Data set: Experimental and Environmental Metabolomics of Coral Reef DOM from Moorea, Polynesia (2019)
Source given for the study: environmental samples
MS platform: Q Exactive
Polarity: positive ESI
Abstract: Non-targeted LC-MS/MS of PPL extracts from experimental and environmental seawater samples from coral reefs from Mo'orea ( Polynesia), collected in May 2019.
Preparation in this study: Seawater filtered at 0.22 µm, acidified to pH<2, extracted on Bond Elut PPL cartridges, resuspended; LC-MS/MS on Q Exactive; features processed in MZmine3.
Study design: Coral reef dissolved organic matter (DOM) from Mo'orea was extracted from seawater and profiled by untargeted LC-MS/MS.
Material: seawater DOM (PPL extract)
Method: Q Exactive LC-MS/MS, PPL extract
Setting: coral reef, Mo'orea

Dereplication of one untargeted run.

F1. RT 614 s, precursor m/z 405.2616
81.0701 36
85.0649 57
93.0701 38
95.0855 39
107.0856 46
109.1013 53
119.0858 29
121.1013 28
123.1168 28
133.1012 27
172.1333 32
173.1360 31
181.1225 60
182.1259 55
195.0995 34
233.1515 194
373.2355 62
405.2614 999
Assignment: Likely formula C22H38O5 ([M+Na]+, ion C22H38NaO5+).
Fragment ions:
  m/z 405.2614 precursor
  m/z 373.2355 C21H34NaO4+ (CH4O lost)
  m/z 233.1515 C13H22NaO2+
  m/z 195.0995 C9H16NaO3+
  m/z 181.1225 C11H17O2+
  m/z 133.1012 C10H13+
  m/z 123.1168 C9H15+
  m/z 119.0858 C9H11+
  m/z 109.1013 C8H13+
  m/z 107.0856 C8H11+
  m/z 95.0855 C7H11+
  m/z 93.0701 C7H9+
  m/z 85.0649 C5H9O+
  m/z 81.0701 C6H9+

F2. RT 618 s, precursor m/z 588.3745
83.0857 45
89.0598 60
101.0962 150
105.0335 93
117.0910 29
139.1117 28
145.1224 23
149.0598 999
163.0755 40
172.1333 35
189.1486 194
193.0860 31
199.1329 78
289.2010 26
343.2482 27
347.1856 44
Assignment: Likely formula C30H50O10 ([M+NH4]+, ion C30H54NO10+). Class: Benzene and substituted derivatives.
Fragment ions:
  m/z 199.1329 C11H19O3+
  m/z 189.1486 C10H21O3+
  m/z 163.0755 C10H11O2+
  m/z 149.0598 C9H9O2+
  m/z 105.0335 C7H5O+
  m/z 101.0962 C6H13O+
  m/z 89.0598 C4H9O2+
  m/z 83.0857 C6H11+

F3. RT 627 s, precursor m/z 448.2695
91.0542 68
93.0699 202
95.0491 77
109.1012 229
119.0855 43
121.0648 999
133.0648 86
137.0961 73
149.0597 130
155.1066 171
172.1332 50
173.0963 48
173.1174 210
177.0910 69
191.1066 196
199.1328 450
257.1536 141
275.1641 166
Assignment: Composition C25H38NO6+; not identified further.
Fragment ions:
  m/z 275.1641 C17H23O3+
  m/z 257.1536 C17H21O2+
  m/z 199.1328 C11H19O3+
  m/z 191.1066 C12H15O2+
  m/z 177.0910 C11H13O2+
  m/z 173.1174 C9H17O3+
  m/z 173.0963 C12H13O+
  m/z 172.1332 C9H18NO2+
  m/z 155.1066 C9H15O2+
  m/z 149.0597 C9H9O2+
  m/z 137.0961 C9H13O+
  m/z 133.0648 C9H9O+
  m/z 121.0648 C8H9O+
  m/z 119.0855 C9H11+
  m/z 109.1012 C8H13+
  m/z 95.0491 C6H7O+
  m/z 93.0699 C7H9+
  m/z 91.0542 C7H7+

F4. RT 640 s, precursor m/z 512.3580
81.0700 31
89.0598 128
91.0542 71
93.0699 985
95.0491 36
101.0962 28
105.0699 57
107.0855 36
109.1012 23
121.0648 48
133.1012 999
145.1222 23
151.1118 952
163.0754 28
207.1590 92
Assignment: Tentative composition C28H50NO7+.
Fragment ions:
  m/z 207.1590 C10H23O4+
  m/z 151.1118 C10H15O+
  m/z 133.1012 C10H13+
  m/z 121.0648 C8H9O+
  m/z 105.0699 C8H9+
  m/z 93.0699 C7H9+
  m/z 91.0542 C7H7+

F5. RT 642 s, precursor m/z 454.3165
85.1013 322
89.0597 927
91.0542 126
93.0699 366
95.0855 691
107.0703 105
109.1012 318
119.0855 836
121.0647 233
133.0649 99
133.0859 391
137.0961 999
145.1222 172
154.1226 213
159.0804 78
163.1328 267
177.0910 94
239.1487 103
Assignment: Tentative composition C25H44NO6+.
Fragment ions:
  m/z 239.1487 C10H23O6+
  m/z 177.0910 C11H13O2+
  m/z 163.1328 C8H19O3+
  m/z 159.0804 C11H11O+
  m/z 154.1226 C9H16NO+
  m/z 145.1222 C8H17O2+
  m/z 137.0961 C9H13O+
  m/z 133.0649 C9H9O+
  m/z 121.0647 C8H9O+
  m/z 119.0855 C9H11+
  m/z 109.1012 C8H13+
  m/z 107.0703 C4H11O3+
  m/z 95.0855 C7H11+
  m/z 93.0699 C7H9+
  m/z 91.0542 C7H7+
  m/z 85.1013 C6H13+

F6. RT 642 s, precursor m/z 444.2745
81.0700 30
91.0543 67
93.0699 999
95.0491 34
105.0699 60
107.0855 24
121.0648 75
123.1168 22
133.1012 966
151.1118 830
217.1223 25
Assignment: Composition C26H38NO5+; not identified further.
Fragment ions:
  m/z 151.1118 C10H15O+
  m/z 133.1012 C10H13+
  m/z 121.0648 C8H9O+
  m/z 105.0699 C8H9+
  m/z 93.0699 C7H9+
  m/z 91.0543 C7H7+

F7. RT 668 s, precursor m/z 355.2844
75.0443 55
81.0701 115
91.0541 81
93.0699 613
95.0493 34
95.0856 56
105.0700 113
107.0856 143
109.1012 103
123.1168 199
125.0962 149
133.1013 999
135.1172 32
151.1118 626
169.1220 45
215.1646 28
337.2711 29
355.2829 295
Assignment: Likely formula C21H38O4 ([M+H]+, ion C21H39O4+).
Fragment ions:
  m/z 355.2829 precursor
  m/z 169.1220 C10H17O2+
  m/z 151.1118 C10H15O+
  m/z 133.1013 C10H13+
  m/z 125.0962 C8H13O+
  m/z 123.1168 C9H15+
  m/z 109.1012 C8H13+
  m/z 107.0856 C8H11+
  m/z 105.0700 C8H9+
  m/z 95.0856 C7H11+
  m/z 93.0699 C7H9+
  m/z 91.0541 C7H7+
  m/z 81.0701 C6H9+
  m/z 75.0443 C3H7O2+

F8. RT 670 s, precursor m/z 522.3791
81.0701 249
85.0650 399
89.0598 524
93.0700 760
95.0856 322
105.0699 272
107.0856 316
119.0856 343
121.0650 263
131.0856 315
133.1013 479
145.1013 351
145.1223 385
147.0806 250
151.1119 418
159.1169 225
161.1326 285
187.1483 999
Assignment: Composition C30H52NO6+; not identified further.
Fragment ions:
  m/z 187.1483 C14H19+
  m/z 161.1326 C12H17+
  m/z 159.1169 C12H15+
  m/z 151.1119 C10H15O+
  m/z 147.0806 C10H11O+
  m/z 145.1223 C8H17O2+
  m/z 145.1013 C11H13+
  m/z 133.1013 C10H13+
  m/z 131.0856 C10H11+
  m/z 121.0650 C8H9O+
  m/z 119.0856 C9H11+
  m/z 107.0856 C8H11+
  m/z 105.0699 C8H9+
  m/z 95.0856 C7H11+
  m/z 93.0700 C7H9+
  m/z 85.0650 C5H9O+
  m/z 81.0701 C6H9+

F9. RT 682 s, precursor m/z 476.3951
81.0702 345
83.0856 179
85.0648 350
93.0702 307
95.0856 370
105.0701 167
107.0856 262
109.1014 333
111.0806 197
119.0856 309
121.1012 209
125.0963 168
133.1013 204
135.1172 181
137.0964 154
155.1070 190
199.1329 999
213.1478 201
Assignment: Composition C26H54NO6+; not identified further. This ion alone may not settle the call.
Fragment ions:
  m/z 213.1478 C12H21O3+
  m/z 199.1329 C11H19O3+
  m/z 155.1070 C9H15O2+
  m/z 137.0964 C9H13O+
  m/z 135.1172 C10H15+
  m/z 133.1013 C10H13+
  m/z 125.0963 C8H13O+
  m/z 119.0856 C9H11+
  m/z 111.0806 C7H11O+
  m/z 109.1014 C8H13+
  m/z 107.0856 C8H11+
  m/z 105.0701 C8H9+
  m/z 95.0856 C7H11+
  m/z 93.0702 C7H9+
  m/z 85.0648 C5H9O+
  m/z 83.0856 C6H11+
  m/z 81.0702 C6H9+
